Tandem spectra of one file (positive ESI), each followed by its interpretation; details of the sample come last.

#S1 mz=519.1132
271.0601:11[C15H11O5+] 283.0599:46[C16H11O5+] 295.0599:10[C17H11O5+] 311.0547:12[C17H11O6+] 313.0703:15[C17H13O6+] 325.0702:9[C18H13O6+] 337.0704:21[C19H13O6+] 349.0704:10[C20H13O6+] 355.0812:10[C19H15O7+] 367.0811:29[C20H15O7+] 379.0810:24[C21H15O7+] 397.0916:61[C21H17O8+] 409.0919:10[C22H17O8+] 415.1021:30[C21H19O9+] 453.0815:21[C23H17O10+] 457.1124:10[C23H21O10+] 501.1027:24[C24H21O12+] 519.1133:100[C24H23O13+ precursor]
Assignment: Composition C24H23O13+; not identified further. Estimated probability 1.00. It comes off at 284 s.

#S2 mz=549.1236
301.0706:17[C16H13O6+] 313.0705:30[C17H13O6+] 325.0706:63[C18H13O6+] 343.0811:82[C18H15O7+] 355.0790:5 367.0811:36[C20H15O7+] 381.0982:6[C21H17O7+] 385.0912:26[C20H17O8+] 397.0912:10[C21H17O8+] 409.0918:19[C22H17O8+] 427.1021:30[C22H19O9+] 429.0815:47[C21H17O10+] 445.1127:27[C22H21O10+] 469.1127:9[C24H21O10+] 487.1233:15[C24H23O11+] 505.1342:35[C24H25O12+] 531.1136:22[C25H23O13+] 549.1241:100[C25H25O14+ precursor]
Assignment: C25H25O14+; most likely C25H24O14 as [M+H]+. No structure assigned. Likely class: Flavonoids. Estimated probability 1.00. It comes off at 284 s.

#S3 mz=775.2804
137.0593:6[C8H9O2+] 167.0703:100[C9H11O3+] 173.0597:10[C11H9O2+] 179.0700:6[C10H11O3+] 181.0495:51[C9H9O4+] 191.0703:5[C11H11O3+] 205.0858:8[C12H13O3+] 233.0805:16[C13H13O4+] 235.0970:20[C13H15O4+] 355.1177:7[C20H19O6+] 357.1320:24[C20H21O6+] 385.1283:73[C21H21O7+] 387.1444:15[C21H23O7+] 403.1387:14[C21H23O8+] 415.1398:10[C22H23O8+] 417.1544:24[C22H25O8+] 613.2299:30[C32H37O12+] 775.2797:23[C38H47O17+ precursor]
Assignment: Composition C38H47O17+; not identified further. Estimated probability 0.97. It comes off at 284 s.

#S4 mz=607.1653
85.0290:5[C4H5O2+] 103.0394:9[C4H7O3+] 127.0392:6[C6H7O3+] 145.0494:4[C6H9O4+] 301.0707:8[C16H13O6+] 313.0704:7[C17H13O6+] 325.0705:19[C18H13O6+] 343.0810:100[C18H15O7+] 355.1160:4[C20H19O6+] 367.0810:13[C20H15O7+] 391.0810:4 409.0922:7[C22H17O8+] 427.1017:8[C22H19O9+] 445.1125:9[C22H21O10+] 571.1434:3 589.1553:9[C28H29O14+]
Assignment: C28H31O15+; most likely C28H30O15 as [M+H]+. No structure assigned. Estimated probability 1.00. It comes off at 284 s.

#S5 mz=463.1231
301.0706:13[C16H13O6+] 313.0701:21[C17H13O6+] 325.0699:6[C18H13O6+] 341.0657:2 343.0809:77[C18H15O7+] 353.1017:4[C20H17O6+] 367.0811:18[C20H15O7+] 373.0912:12[C19H17O8+] 381.0966:9[C21H17O7+] 385.0917:3 397.0915:25[C21H17O8+] 409.0917:16[C22H17O8+] 427.1022:56[C22H19O9+] 445.1126:72[C22H21O10+] 463.1232:100[C22H23O11+ precursor]
Assignment: Composition C22H23O11+; not identified further. Likely class: Flavonoids. Estimated probability 1.00. It comes off at 284 s.

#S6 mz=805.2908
167.0702:55[C9H11O3+] 173.0597:10[C11H9O2+] 177.0544:8[C10H9O3+] 181.0495:55[C9H9O4+] 205.0860:8[C12H13O3+] 209.0813:12[C11H13O4+] 233.0809:19[C13H13O4+] 234.0884:7 235.0964:25[C13H15O4+] 357.1328:26[C20H21O6+] 385.1277:100[C21H21O7+] 387.1427:23[C21H23O7+] 397.1281:9[C22H21O7+] 403.1385:7[C21H23O8+] 415.1395:13[C22H23O8+] 417.1537:28[C22H25O8+] 643.2386:65[C33H39O13+] 805.2960:13[C39H49O18+ precursor]
Assignment: Composition C39H49O18+; not identified further. Likely class: Lignan glycosides. Estimated probability 0.94. It comes off at 284 s.

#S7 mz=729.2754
153.0546:60[C8H9O3+] 167.0703:21[C9H11O3+] 175.0757:6[C11H11O2+] 187.0748:6[C12H11O2+] 191.0698:5[C11H11O3+] 216.0780:6 229.0857:7[C14H13O3+] 279.1018:5[C18H15O3+] 307.0961:44[C19H15O4+] 309.1129:6[C19H17O4+] 319.0966:8[C20H15O4+] 321.1135:5[C20H17O4+] 323.1283:8[C20H19O4+] 339.1227:100[C20H19O5+] 341.1376:13[C20H21O5+] 351.1224:33[C21H19O5+] 353.1382:5[C21H21O5+] 729.2679:5[C37H45O15+ precursor]
Assignment: Composition C37H45O15+; not identified further. Estimated probability 0.92. It comes off at 285 s.

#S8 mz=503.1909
85.0290:15[C4H5O2+] 97.0288:4[C5H5O2+] 137.0597:100[C8H9O2+] 161.0596:17[C10H9O2+] 163.0753:9[C10H11O2+] 175.0754:57[C11H11O2+] 187.0749:10[C12H11O2+] 199.0753:14[C13H11O2+] 251.1060:8[C17H15O2+] 255.0654:11[C15H11O4+] 259.0761:5[C18H11O2+] 263.1058:7[C18H15O2+] 279.1013:14[C18H15O3+] 291.1021:23[C19H15O3+] 292.1091:7 295.1327:5[C19H19O3+] 311.1281:30[C19H19O4+] 323.1275:34[C20H19O4+]
Assignment: Composition C26H31O10+; not identified further. Estimated probability 1.00. It comes off at 285 s.

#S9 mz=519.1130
271.0597:10[C15H11O5+] 283.0599:46[C16H11O5+] 295.0607:14[C17H11O5+] 311.0547:11[C17H11O6+] 313.0705:22[C17H13O6+] 325.0703:9[C18H13O6+] 337.0699:23[C19H13O6+] 349.0695:9[C20H13O6+] 355.0807:7[C19H15O7+] 367.0811:29[C20H15O7+] 379.0812:25[C21H15O7+] 397.0915:55[C21H17O8+] 409.0912:11[C22H17O8+] 415.1019:21[C21H19O9+] 453.0814:22[C23H17O10+] 457.1138:10[C23H21O10+] 501.1028:26[C24H21O12+] 519.1132:100[C24H23O13+ precursor]
Assignment: Composition C24H23O13+; not identified further. Estimated probability 1.00. It comes off at 285 s.

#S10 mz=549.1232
301.0701:10[C16H13O6+] 313.0706:26[C17H13O6+] 325.0704:48[C18H13O6+] 343.0810:100[C18H15O7+] 367.0809:26[C20H15O7+] 373.0924:6[C19H17O8+] 385.0909:11[C20H17O8+] 391.0807:7[C22H15O7+] 409.0918:18[C22H17O8+] 427.1023:18[C22H19O9+] 429.0812:18[C21H17O10+] 445.1129:14[C22H21O10+] 469.1124:13[C24H21O10+] 487.1241:10[C24H23O11+] 505.1336:16[C24H25O12+] 513.1030:8[C25H21O12+] 531.1132:16[C25H23O13+] 549.1235:55[C25H25O14+ precursor]
Assignment: Composition C25H25O14+; not identified further. Estimated probability 1.00. It comes off at 285 s.

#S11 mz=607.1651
85.0289:5[C4H5O2+] 103.0393:8[C4H7O3+] 127.0391:5[C6H7O3+] 145.0495:3 301.0706:7[C16H13O6+] 313.0701:5[C17H13O6+] 325.0703:18[C18H13O6+] 343.0810:100[C18H15O7+] 367.0810:12[C20H15O7+] 391.0807:3 409.0916:7[C22H17O8+] 427.1022:6[C22H19O9+] 445.1127:10[C22H21O10+] 527.1547:3 571.1440:4[C28H27O13+] 589.1552:9[C28H29O14+]
Assignment: C28H31O15+; most likely C28H30O15 as [M+H]+. No structure assigned. Estimated probability 1.00. It comes off at 285 s.

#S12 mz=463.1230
301.0705:100[C16H13O6+] 313.0704:14[C17H13O6+] 325.0706:4 343.0809:48[C18H15O7+] 367.0808:12[C20H15O7+] 373.0914:7[C19H17O8+] 381.0962:5[C21H17O7+] 397.0916:15[C21H17O8+] 409.0917:10[C22H17O8+] 427.1021:36[C22H19O9+] 445.1127:40[C22H21O10+] 463.1232:59[C22H23O11+ precursor]
Assignment: Composition C22H23O11+; not identified further. Likely class: Flavonoids. Estimated probability 1.00. It comes off at 286 s.

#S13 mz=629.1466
167.0705:5[C9H11O3+] 181.0493:8[C9H9O4+] 191.0703:3[C11H11O3+] 209.0809:6[C11H13O4+] 225.0736:3[C9H14NaO5+] 227.0525:4[C8H12NaO6+] 257.0629:30[C9H14NaO7+] 287.0737:44[C10H16NaO8+] 297.1125:3[C18H17O4+] 365.0648:9 373.1260:5[C18H22NaO7+] 375.0383:5[C8H16NaO15+] 395.0735:14[C19H16NaO8+] 403.1389:3[C21H23O8+] 485.1035:4[C22H22NaO11+] 567.1467:22[C27H28NaO12+] 611.1365:3[C28H28NaO14+] 629.1467:100[C28H30NaO15+ precursor]
Assignment: C28H30NaO15+; most likely C28H30O15 as [M+Na]+. No structure assigned. Likely class: Flavonoids. Estimated probability 0.99. It comes off at 286 s.
Structure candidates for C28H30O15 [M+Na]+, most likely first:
- COc1cc(O)c2c(=O)c(C3OC(COC(=O)CC(C)(O)CC(=O)O)C(O)C(O)C3O)c(-c3ccc(O)c(O)c3)oc2c1, p=0.10
- COc1cc(-c2cc(=O)c3c(O)cc(O)c(C4OC(COC(=O)CC(C)(O)CC(=O)O)C(O)C(O)C4O)c3o2)ccc1O (in silico), p=0.09
- none of these, p=0.81

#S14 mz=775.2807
167.0703:100[C9H11O3+] 173.0597:8[C11H9O2+] 179.0696:5[C10H11O3+] 181.0497:23[C9H9O4+] 181.0853:5[C10H13O3+] 205.0858:6[C12H13O3+] 211.0965:7[C11H15O4+] 233.0804:12[C13H13O4+] 235.0963:12[C13H15O4+] 357.1339:11[C20H21O6+] 385.1277:51[C21H21O7+] 387.1441:10[C21H23O7+] 403.1385:12[C21H23O8+] 415.1387:7[C22H23O8+] 417.1546:13[C22H25O8+] 613.2290:27[C32H37O12+] 746.3432:5 775.2814:19[C38H47O17+ precursor]
Assignment: Composition C38H47O17+; not identified further. Estimated probability 0.97. It comes off at 286 s.

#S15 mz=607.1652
85.0289:5[C4H5O2+] 103.0394:8[C4H7O3+] 127.0390:5[C6H7O3+] 145.0495:3 301.0706:8[C16H13O6+] 313.0703:5[C17H13O6+] 325.0704:17[C18H13O6+] 343.0810:100[C18H15O7+] 367.0811:13[C20H15O7+] 391.0810:4 409.0916:7[C22H17O8+] 427.1022:6[C22H19O9+] 445.1129:10[C22H21O10+] 571.1443:4[C28H27O13+] 589.1550:9[C28H29O14+] 607.1655:3[C28H31O15+ precursor]
Assignment: C28H31O15+; most likely C28H30O15 as [M+H]+. No structure assigned. Estimated probability 0.99. It comes off at 286 s.

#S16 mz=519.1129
271.0598:11[C15H11O5+] 283.0599:44[C16H11O5+] 295.0600:19[C17H11O5+] 311.0548:10[C17H11O6+] 313.0704:46[C17H13O6+] 337.0706:25[C19H13O6+] 355.0812:8[C19H15O7+] 367.0807:25[C20H15O7+] 379.0811:23[C21H15O7+] 397.0918:51[C21H17O8+] 409.0910:9[C22H17O8+] 415.1019:23[C21H19O9+] 439.1022:11[C23H19O9+] 453.0813:16[C23H17O10+] 457.1131:10[C23H21O10+] 483.0930:8[C24H19O11+] 501.1029:27[C24H21O12+] 519.1133:100[C24H23O13+ precursor]
Assignment: Composition C24H23O13+; not identified further. Estimated probability 1.00. It comes off at 286 s.

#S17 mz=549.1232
301.0707:6[C16H13O6+] 313.0703:28[C17H13O6+] 325.0703:34[C18H13O6+] 343.0809:100[C18H15O7+] 367.0810:21[C20H15O7+] 373.0916:6[C19H17O8+] 381.0966:6[C21H17O7+] 391.0812:5[C22H15O7+] 397.0916:6[C21H17O8+] 409.0916:19[C22H17O8+] 427.1021:21[C22H19O9+] 445.1125:7[C22H21O10+] 469.1125:15[C24H21O10+] 487.1230:10[C24H23O11+] 505.1340:7[C24H25O12+] 513.1028:7[C25H21O12+] 531.1130:17[C25H23O13+] 549.1235:43[C25H25O14+ precursor]
Assignment: Composition C25H25O14+; not identified further. Likely class: Flavonoids. Estimated probability 1.00. It comes off at 286 s.

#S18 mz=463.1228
301.0705:100[C16H13O6+] 313.0702:5[C17H13O6+] 343.0810:19[C18H15O7+] 367.0811:5[C20H15O7+] 373.0916:3 397.0917:6[C21H17O8+] 409.0919:3 427.1022:15[C22H19O9+] 445.1126:18[C22H21O10+] 463.1232:24[C22H23O11+ precursor]
Assignment: Composition C22H23O11+; not identified further. Estimated probability 1.00. It comes off at 287 s.

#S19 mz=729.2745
111.0443:5[C6H7O2+] 153.0547:63[C8H9O3+] 161.0599:11[C10H9O2+] 167.0700:22[C9H11O3+] 205.0470:5 216.0776:8 229.0866:7[C14H13O3+] 307.0967:47[C19H15O4+] 309.1099:6 319.0973:9[C20H15O4+] 321.1133:5[C20H17O4+] 323.1274:6[C20H19O4+] 339.1226:100[C20H19O5+] 341.1382:9[C20H21O5+] 351.1227:25[C21H19O5+] 369.1332:7[C21H21O6+] 371.1475:22[C21H23O6+] 729.2695:13[C37H45O15+ precursor]
Assignment: Composition C37H45O15+; not identified further. Estimated probability 0.92. It comes off at 287 s.

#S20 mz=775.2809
137.0598:4[C8H9O2+] 167.0703:100[C9H11O3+] 173.0598:7[C11H9O2+] 179.0706:5[C10H11O3+] 181.0494:32[C9H9O4+] 211.0966:6[C11H15O4+] 221.0808:5[C12H13O4+] 233.0802:13[C13H13O4+] 235.0966:18[C13H15O4+] 357.1336:12[C20H21O6+] 373.1295:5[C20H21O7+] 385.1282:60[C21H21O7+] 387.1422:11[C21H23O7+] 403.1389:13[C21H23O8+] 415.1387:8[C22H23O8+] 417.1532:14[C22H25O8+] 613.2294:30[C32H37O12+] 775.2789:19[C38H47O17+ precursor]
Assignment: Composition C38H47O17+; not identified further. Estimated probability 0.97. It comes off at 287 s.

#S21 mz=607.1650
85.0290:5[C4H5O2+] 103.0393:7[C4H7O3+] 127.0392:4[C6H7O3+] 145.0494:3 301.0703:7[C16H13O6+] 313.0699:4[C17H13O6+] 325.0706:17[C18H13O6+] 343.0811:100[C18H15O7+] 367.0811:12[C20H15O7+] 409.0912:6[C22H17O8+] 427.1020:6[C22H19O9+] 445.1128:10[C22H21O10+] 527.1553:4 571.1445:5[C28H27O13+] 589.1557:11[C28H29O14+] 607.1656:4[C28H31O15+ precursor]
Assignment: C28H31O15+; most likely C28H30O15 as [M+H]+. No structure assigned. Likely class: Flavonoids. Estimated probability 1.00. It comes off at 287 s.

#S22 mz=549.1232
301.0707:4 313.0704:24[C17H13O6+] 325.0704:31[C18H13O6+] 343.0809:100[C18H15O7+] 367.0809:20[C20H15O7+] 373.0915:8[C19H17O8+] 381.0973:6[C21H17O7+] 391.0808:6[C22H15O7+] 397.0910:4 409.0915:17[C22H17O8+] 427.1021:16[C22H19O9+] 445.1128:5[C22H21O10+] 469.1126:18[C24H21O10+] 487.1234:12[C24H23O11+] 505.1343:5[C24H25O12+] 513.1025:8[C25H21O12+] 531.1134:15[C25H23O13+] 549.1237:42[C25H25O14+ precursor]
Assignment: Composition C25H25O14+; not identified further. Estimated probability 1.00. It comes off at 287 s.

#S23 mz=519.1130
137.0596:15[C8H9O2+] 271.0602:14[C15H11O5+] 283.0598:45[C16H11O5+] 295.0604:25[C17H11O5+] 307.0959:17[C19H15O4+] 313.0704:57[C17H13O6+] 321.1124:17[C20H17O4+] 327.1223:19[C19H19O5+] 337.0706:22[C19H13O6+] 339.1216:12[C20H19O5+] 367.0811:22[C20H15O7+] 379.0807:29[C21H15O7+] 397.0916:44[C21H17O8+] 415.1023:23[C21H19O9+] 439.1024:12[C23H19O9+] 453.0806:14[C23H17O10+] 501.1021:25[C24H21O12+] 519.1125:100[C24H23O13+ precursor]
Assignment: Composition C24H23O13+; not identified further. Estimated probability 1.00. It comes off at 288 s.

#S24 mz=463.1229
301.0705:100[C16H13O6+] 313.0703:15[C17H13O6+] 325.0705:5[C18H13O6+] 343.0810:58[C18H15O7+] 353.1021:3 367.0811:14[C20H15O7+] 373.0910:9[C19H17O8+] 381.0962:6[C21H17O7+] 397.0916:17[C21H17O8+] 409.0915:12[C22H17O8+] 427.1020:44[C22H19O9+] 445.1126:46[C22H21O10+] 463.1233:66[C22H23O11+ precursor]
Assignment: Composition C22H23O11+; not identified further. Estimated probability 1.00. It comes off at 288 s.

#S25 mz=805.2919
167.0702:73[C9H11O3+] 173.0593:12[C11H9O2+] 181.0494:63[C9H9O4+] 205.0878:7 209.0805:14[C11H13O4+] 233.0808:30[C13H13O4+] 234.0891:14[C13H14O4+•] 235.0965:20[C13H15O4+] 357.1317:24[C20H21O6+] 385.1280:100[C21H21O7+] 387.1442:19[C21H23O7+] 397.1272:8[C22H21O7+] 403.1383:8[C21H23O8+] 415.1378:16[C22H23O8+] 416.1497:8 417.1541:26[C22H25O8+] 643.2374:69[C33H39O13+] 805.2881:13[C39H49O18+ precursor]
Assignment: Composition C39H49O18+; not identified further. Estimated probability 0.94. It comes off at 288 s.

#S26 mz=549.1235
301.0708:5[C16H13O6+] 313.0704:27[C17H13O6+] 325.0705:32[C18H13O6+] 343.0811:100[C18H15O7+] 367.0809:21[C20H15O7+] 373.0916:8[C19H17O8+] 381.0964:6[C21H17O7+] 391.0806:5[C22H15O7+] 397.0920:5[C21H17O8+] 409.0917:19[C22H17O8+] 427.1025:16[C22H19O9+] 445.1122:6[C22H21O10+] 469.1131:19[C24H21O10+] 487.1228:11[C24H23O11+] 505.1335:5[C24H25O12+] 513.1027:9[C25H21O12+] 531.1136:17[C25H23O13+] 549.1238:41[C25H25O14+ precursor]
Assignment: Composition C25H25O14+; not identified further. Likely class: Flavonoids. Estimated probability 1.00. It comes off at 289 s.

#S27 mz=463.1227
301.0706:14[C16H13O6+] 313.0703:21[C17H13O6+] 325.0701:7[C18H13O6+] 341.0643:3 343.0810:76[C18H15O7+] 353.1018:5[C20H17O6+] 367.0810:18[C20H15O7+] 373.0914:12[C19H17O8+] 381.0965:8[C21H17O7+] 385.0907:4[C20H17O8+] 397.0916:24[C21H17O8+] 409.0918:16[C22H17O8+] 427.1022:59[C22H19O9+] 445.1127:70[C22H21O10+] 463.1232:100[C22H23O11+ precursor]
Assignment: Composition C22H23O11+; not identified further. Likely class: Flavonoids. Estimated probability 1.00. It comes off at 289 s.

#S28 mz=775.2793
167.0703:100[C9H11O3+] 181.0496:18[C9H9O4+] 193.0857:6[C11H13O3+] 211.0970:8[C11H15O4+] 219.0657:4[C12H11O4+] 221.0801:4 233.0798:5[C13H13O4+] 235.0961:5[C13H15O4+] 320.2589:4 357.1320:6[C20H21O6+] 373.1298:5[C20H21O7+] 385.1284:19[C21H21O7+] 387.1419:7 403.1388:14[C21H23O8+] 415.1397:12[C22H23O8+] 417.1534:7[C22H25O8+] 613.2286:30[C32H37O12+] 775.2817:8[C38H47O17+ precursor]
Assignment: Composition C38H47O17+; not identified further. Estimated probability 0.97. It comes off at 289 s.

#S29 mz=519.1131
85.0290:19[C4H5O2+] 137.0597:66[C8H9O2+] 165.0544:19[C9H9O3+] 203.0702:16[C12H11O3+] 277.0861:25[C18H13O3+] 283.0603:28[C16H11O5+] 289.0857:51[C19H13O3+] 295.0597:19[C17H11O5+] 307.0962:93[C19H15O4+] 309.1120:41[C19H17O4+] 313.0706:42[C17H13O6+] 321.1121:100[C20H17O4+] 327.1224:94[C19H19O5+] 339.1225:75[C20H19O5+] 357.1325:21[C20H21O6+] 379.0805:17[C21H15O7+] 397.0912:30[C21H17O8+] 519.1124:64[C24H23O13+ precursor]
Assignment: C24H23O13+; most likely C24H22O13 as [M+H]+. No structure assigned. Estimated probability 0.81. It comes off at 290 s.

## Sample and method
Sample origin: Cytisus scoparius
Instrument: Orbitrap Fusion
Study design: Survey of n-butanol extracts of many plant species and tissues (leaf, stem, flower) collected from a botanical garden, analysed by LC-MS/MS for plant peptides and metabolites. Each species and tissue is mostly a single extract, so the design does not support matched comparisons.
Setting: botanical garden, adult live plants
Title: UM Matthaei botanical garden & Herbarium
